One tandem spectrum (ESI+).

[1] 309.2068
57.0701 22 C4H9+
59.0493 27 C3H7O+
67.0543 24 C5H7+
69.0699 38 C5H9+
81.0700 44 C6H9+
83.0856 29 C6H11+
93.0702 28 C7H9+
95.0858 61 C7H11+
97.0651 27 C6H9O+
107.0857 35 C8H11+
109.1014 67 C8H13+
111.0443 30 C6H7O2+ loss of C12H22O2
111.0807 37 C7H11O+ loss of C11H18O3
113.0600 27 C6H9O2+ loss of C12H20O2
119.0857 30 C9H11+ loss of C9H18O4
121.1013 76
123.0805 100
123.1169 38 C9H15+ loss of C9H14O4
125.0962 26 C8H13O+ loss of C10H16O3
133.1010 27 C10H13+ loss of C8H16O4
135.1167 32 C10H15+ loss of C8H14O4
137.0596 93 C8H9O2+ loss of C10H20O2
137.0959 35 C9H13O+ loss of C9H16O3
139.1116 26 C9H15O+ loss of C9H14O3
147.1168 34 C11H15+ loss of C7H14O4
149.1325 25 C11H17+ loss of C7H12O4
159.1164 22 C12H15+ loss of C6H14O4
161.0963 23 C11H13O+ loss of C7H16O3
161.1322 23 C12H17+ loss of C6H12O4
163.1115 39 C11H15O+ loss of C7H14O3
231.1744 27 C16H23O+ loss of C2H6O3
251.1644 34 C15H23O3+ loss of C3H6O
263.2008 23 C17H27O2+ loss of CH2O2
277.1803 81 C17H25O3+ loss of CH4O
291.1956 60 C18H27O3+ loss of H2O
291.2317 37
Call: Composition C18H29O4+; not identified further. (p = 1.00). Elutes at 8.7 min.

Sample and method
Source given for the study: environmental samples
Instrument: Q Exactive
Sample metadata: material: surface seawater dissolved organic matter; extract: solid phase extraction (PPL); setting: pier surface seawater; method: positive mode, MS2 DDA, Q Exactive
Title: DOM Inter-Lab LC-MS/MS study - SIO DOM sample
